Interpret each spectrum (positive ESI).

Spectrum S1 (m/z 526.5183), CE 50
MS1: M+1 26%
s (over 20%): 270.279 [C17H36NO+], 283.263 [C18H35O2+], 526.519 [precursor]
m (5 to 20%): 57.070 [C4H9+], 70.065, 71.085 [C5H11+], 88.076, 89.060, 102.091, 133.085, 288.290 [C17H38NO2+]
w (up to 5%): 67.054 [C5H7+], 227.201 [C14H27O2+], 283.222
Assignment: The ion is C33H68NO3+. Retention 0.8 min.

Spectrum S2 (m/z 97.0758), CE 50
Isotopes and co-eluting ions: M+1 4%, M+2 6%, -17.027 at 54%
s (over 20%): 97.076 [precursor]
m (5 to 20%): 56.050 [C3H6N+ (C2H3N lost)], 58.976
Assignment: The ion is C5H9N2+. Retention 0.5 min.

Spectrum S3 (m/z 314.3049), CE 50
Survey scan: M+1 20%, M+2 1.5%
s (over 20%): 57.070 [C4H9+], 86.060 [C4H8NO+], 100.075 [C5H10NO+], 296.295 [C19H38NO+ (H2O lost)], 314.302 [precursor]
m (5 to 20%): 58.065 [C3H8N+], 71.086 [C5H11+], 270.280
w (up to 5%): 85.101 [C6H13+], 104.070 [C4H10NO2+]
Assignment: Ion C19H40NO2+, likely [M+H]+ of C19H39NO2; structure open. Retention 0.8 min.

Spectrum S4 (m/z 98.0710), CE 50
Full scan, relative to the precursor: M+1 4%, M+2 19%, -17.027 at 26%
s (over 20%): 57.045 [C2H5N2+ (C2H3N lost)], 81.045 [C4H5N2+ (NH3 lost)], 98.071 [precursor]
m (5 to 20%): 54.034 [C3H4N+ (CH4N2 lost)]
Assignment: The ion is C4H8N3+. Retention 0.4 min.

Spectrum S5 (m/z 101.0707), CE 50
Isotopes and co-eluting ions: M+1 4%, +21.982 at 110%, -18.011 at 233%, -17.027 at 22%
s (over 20%): 59.060 [C2H7N2+ (C2H2O lost)]
m (5 to 20%): 95.067, 97.111, 101.071 [precursor]
Assignment: The ion is C4H9N2O+. Retention 0.5 min.

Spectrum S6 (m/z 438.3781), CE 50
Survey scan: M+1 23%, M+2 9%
s (over 20%): 57.070 [C4H9+], 71.086 [C5H11+], 89.060, 133.086
m (5 to 20%): 61.076, 227.135, 227.201 [C14H27O2+], 354.677
Assignment: Ion C23H52NO6+, likely [M+NH4]+ of C23H48O6; structure open. Retention 0.7 min.
Candidates for C23H48O6 [M+NH4]+, with the chance of each: 2-[2-[2-[2-(2-tridecoxyethoxy)ethoxy]ethoxy]ethoxy]ethanol, CCCCCCCCCCCCCOCCOCCOCCOCCOCCO, p=28%; none of these, p=72%

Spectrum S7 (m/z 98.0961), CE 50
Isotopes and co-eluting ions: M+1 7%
s (over 20%): 57.070 [C4H9+ (C2H3N lost)]
m (5 to 20%): 41.038 [C3H5+ (C3H7N lost)]
Assignment: The ion is C6H12N+. Retention 0.8 min.

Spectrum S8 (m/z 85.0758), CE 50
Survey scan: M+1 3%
s (over 20%): 42.034 [C2H4N+ (C2H5N lost)], 44.049 [C2H6N+ (C2H3N lost)], 85.076 [precursor]
Assignment: The ion is C4H9N2+. Retention 0.1 min.

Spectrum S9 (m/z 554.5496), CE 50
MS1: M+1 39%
s (over 20%): 70.065, 88.076, 283.263 [C18H35O2+], 298.310 [C19H40NO+], 311.292, 554.550 [precursor]
m (5 to 20%): 67.054 [C5H7+], 71.085 [C5H11+], 85.101 [C6H13+], 102.091, 270.278, 316.321 [C19H42NO2+]
w (up to 5%): 81.070 [C6H9+], 83.085 [C6H11+], 95.085 [C7H11+]
Assignment: The ion is C35H72NO3+. Retention 0.8 min.

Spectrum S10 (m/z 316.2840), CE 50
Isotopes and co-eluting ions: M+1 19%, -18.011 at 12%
s (over 20%): 56.050 [C3H6N+], 57.070 [C4H9+], 74.060 [C3H8NO+], 134.081 [C5H12NO3+ (C13H26 lost)], 316.284 [precursor]
m (5 to 20%): 71.086 [C5H11+], 75.890, 88.075 [C4H10NO+]
Assignment: The ion is C18H38NO3+. Retention 0.8 min.

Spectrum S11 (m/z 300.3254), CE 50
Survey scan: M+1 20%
s (over 20%): 57.070 [C4H9+], 62.060 [C2H8NO+], 244.263 [C15H34NO+ (C4H8 lost)], 300.326 [precursor]
m (5 to 20%): 71.086 [C5H11+], 85.101 [C6H13+], 118.123 [C6H16NO+ (C13H26 lost)], 226.253 [C15H32N+ (C4H10O lost)]
w (up to 5%): 77.006
Assignment: The ion is C19H42NO+. Retention 0.8 min.

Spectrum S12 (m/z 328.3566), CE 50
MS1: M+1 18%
s (over 20%): 57.070 [C4H9+], 62.060 [C2H8NO+], 272.293, 328.357 [precursor]
m (5 to 20%): 71.086 [C5H11+], 78.101, 85.102 [C6H13+], 118.122 [C6H16NO+], 254.286
w (up to 5%): 54.027, 98.014
Assignment: Ion C21H46NO+, likely [M+H]+ of C21H45NO; structure open. Likely class: Organonitrogen compounds. Retention 0.8 min.

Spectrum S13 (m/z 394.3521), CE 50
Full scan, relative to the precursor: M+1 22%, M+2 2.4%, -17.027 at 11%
s (over 20%): 57.070 [C4H9+], 71.086 [C5H11+], 85.101 [C6H13+], 89.060, 133.086, 195.123 [C8H19O5+ (C13H29N lost)]
m (5 to 20%): 150.086, 201.766, 286.831, 304.922, 334.161
Assignment: Ion C21H48NO5+, likely [M+NH4]+ of C21H44O5; structure open. Likely class: Organooxygen compounds. Retention 0.7 min.
Candidates for C21H44O5 [M+NH4]+, with the chance of each: 2-[2-[2-(2-tridecoxyethoxy)ethoxy]ethoxy]ethanol, CCCCCCCCCCCCCOCCOCCOCCOCCO, p=30%; 2-[2-[2-[2-(11-methyldodecoxy)ethoxy]ethoxy]ethoxy]ethanol, CC(C)CCCCCCCCCCOCCOCCOCCOCCO, p=5%; none of these, p=65%

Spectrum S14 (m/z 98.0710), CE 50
s (over 20%): 81.045 [C4H5N2+ (NH3 lost)], 98.071 [precursor]
m (5 to 20%): 48.994, 57.045 [C2H5N2+ (C2H3N lost)], 65.049
Assignment: The ion is C4H8N3+. Retention 0.1 min.

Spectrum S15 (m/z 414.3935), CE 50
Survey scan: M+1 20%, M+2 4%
s (over 20%): 57.070 [C4H9+], 171.137 [C10H19O2+], 270.279 [C17H36NO+ (C8H16O2 lost)], 414.396 [precursor]
m (5 to 20%): 70.065 [C4H8N+], 73.028 [C3H5O2+], 88.076 [C4H10NO+], 123.140, 323.402
Assignment: Tentative composition C25H52NO3+. Retention 0.8 min.

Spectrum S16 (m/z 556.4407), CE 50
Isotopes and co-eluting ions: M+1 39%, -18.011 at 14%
s (over 20%): 60.080, 70.065, 71.085 [C5H11+], 89.060 [C4H9O2+], 101.064, 133.086 [C6H13O3+], 299.313, 393.908
Assignment: The ion is C28H62NO9+. Retention 0.8 min.

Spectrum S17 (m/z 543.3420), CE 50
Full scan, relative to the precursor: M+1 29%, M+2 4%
s (over 20%): 59.060 [C2H7N2+], 272.144 [C20H18N+]
Assignment: The ion is C31H47N2O6+. Another ion of the same compound would help confirm this. Retention 0.7 min.

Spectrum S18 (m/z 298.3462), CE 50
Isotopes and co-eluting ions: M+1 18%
s (over 20%): 57.070 [C4H9+], 74.096 [C4H12N+], 298.348 [precursor]
m (5 to 20%): 71.085 [C5H11+], 88.076
Assignment: The ion is C20H44N+. Retention 0.8 min.

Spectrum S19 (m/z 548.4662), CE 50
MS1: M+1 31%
s (over 20%): 88.076, 219.174 [C15H23O+], 270.279 [C17H36NO+], 548.466 [precursor]
m (5 to 20%): 70.065, 203.143 [C14H19O+], 305.211 [C19H29O3+]
w (up to 5%): 87.044 [C4H7O2+], 102.091
Assignment: Precursor ion composition C34H62NO4+; no structure assigned. Retention 0.8 min.

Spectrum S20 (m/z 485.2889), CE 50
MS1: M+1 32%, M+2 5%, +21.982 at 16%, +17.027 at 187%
s (over 20%): 91.054 [C7H7+], 133.101 [C10H13+]
m (5 to 20%): 104.062, 105.070 [C8H9+]
Assignment: [M+H]+ of C29H40O6; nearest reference CCCC1OC(c2ccc(CCC)cc2)OC2C(C(O)CO)OC(c3ccc(CCC)cc3)OC12, or a close isomer. Retention 0.7 min.

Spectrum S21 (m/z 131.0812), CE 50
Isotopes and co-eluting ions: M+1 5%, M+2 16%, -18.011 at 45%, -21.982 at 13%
s (over 20%): 44.049 [C2H6N+ (C3H5NO2 lost)], 68.907, 120.881
Assignment: The ion is C5H11N2O2+. Retention 0.5 min.

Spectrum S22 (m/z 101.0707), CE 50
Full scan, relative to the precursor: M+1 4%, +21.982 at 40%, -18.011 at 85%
s (over 20%): 59.060 [C2H7N2+ (C2H2O lost)]
m (5 to 20%): 42.034 [C2H4N+ (C2H5NO lost)], 101.071 [precursor]
w (up to 5%): 60.045 [C2H6NO+ (C2H3N lost)]
Assignment: Ion C4H9N2O+, likely [M+H]+ of C4H8N2O; structure open. Retention 0.0 min.

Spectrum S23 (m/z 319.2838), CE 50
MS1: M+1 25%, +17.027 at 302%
s (over 20%): 57.070 [C4H9+], 71.085 [C5H11+], 89.059
m (5 to 20%): 59.049, 69.070 [C5H9+], 85.101 [C6H13+]
w (up to 5%): 91.054, 151.096, 153.108
Assignment: Level 2: Triethylene Glycol Monododecyl Ether | C18H38O4 | [M+H]+ | C(COCCOCCCCCCCCCCCC)OCCO Branching and double-bond position are not determined by this spectrum. Retention 0.8 min.

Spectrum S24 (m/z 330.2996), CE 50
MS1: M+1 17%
s (over 20%): 57.070 [C4H9+], 70.065 [C4H8N+], 87.044 [C4H7O2+], 88.076 [C4H10NO+], 270.278 [C17H36NO+ (C2H4O2 lost)], 330.297 [precursor]
m (5 to 20%): 71.086 [C5H11+], 85.101 [C6H13+], 106.086 [C4H12NO2+], 237.891, 244.265
w (up to 5%): 54.893, 91.055 [C7H7+], 129.085
Assignment: The ion is C19H40NO3+. Retention 0.9 min.
Candidates for C19H39NO3 [M+H]+, with the chance of each: CCCCCCCCCCCCCN(CCO)CCOC(C)=O (in silico), p=14%; none of these, p=86%

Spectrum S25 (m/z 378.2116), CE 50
s (over 20%): 55.054 [C4H7+], 57.070 [C4H9+], 58.073, 71.086 [C5H11+], 79.054 [C6H7+], 89.059 [C4H9O2+], 89.074, 93.070 [C7H9+], 121.101 [C9H13+]
m (5 to 20%): 220.832, 347.020
Assignment: Ion C17H32NO8+, likely [M+NH4]+ of C17H28O8; structure open. Retention 0.8 min.

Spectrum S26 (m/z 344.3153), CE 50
s (over 20%): 57.070 [C4H9+], 70.065 [C4H8N+], 74.060 [C3H8NO+], 75.929, 88.076 [C4H10NO+], 134.081 [C5H12NO3+], 203.763, 293.941, 344.318 [precursor]
Assignment: The ion is C20H42NO3+. Retention 0.8 min.
Candidates for C20H41NO3 [M+H]+, with the chance of each: CCCCCCCCCCCCCCCCNC(C(=O)O)C(C)O, p=29%; CCCCCCCCCCCCCCCCCNC(CO)C(=O)O, p=3%; none of these, p=68%

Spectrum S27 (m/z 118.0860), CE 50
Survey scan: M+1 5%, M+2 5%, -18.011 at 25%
s (over 20%): 72.081 [C4H10N+ (CH2O2 lost)], 118.086 [precursor]
m (5 to 20%): 58.044, 59.073, 86.097
Assignment: The ion is C5H12NO2+. Retention 0.4 min.

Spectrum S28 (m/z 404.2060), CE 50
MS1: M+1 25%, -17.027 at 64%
s (over 20%): 105.034 [C7H5O+], 105.070 [C8H9+], 149.060 [C9H9O2+]
m (5 to 20%): 325.028
Assignment: The ion is C22H30NO6+. Retention 0.8 min.

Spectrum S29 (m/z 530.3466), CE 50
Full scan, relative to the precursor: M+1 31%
s (over 20%): 91.054 [C7H7+], 133.101 [C10H13+], 149.096 [C10H13O+]
m (5 to 20%): 57.034 [C3H5O+], 57.070 [C4H9+], 69.033 [C4H5O+], 69.070 [C5H9+], 79.054 [C6H7+], 81.070 [C6H9+], 85.028 [C4H5O2+], 85.065 [C5H9O+], 105.070 [C8H9+], 111.080 [C7H11O+], 127.075 [C7H11O2+], 147.080 [C10H11O+], 153.092 [C9H13O2+], 171.101 [C9H15O3+], 189.112 [C9H17O4+]
Assignment: The ion is C31H48NO6+. Likely class: Benzene and substituted derivatives. Retention 0.7 min.

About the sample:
Instrument: Thermo Orbitrap Exploris 240
Run type: blank
Title: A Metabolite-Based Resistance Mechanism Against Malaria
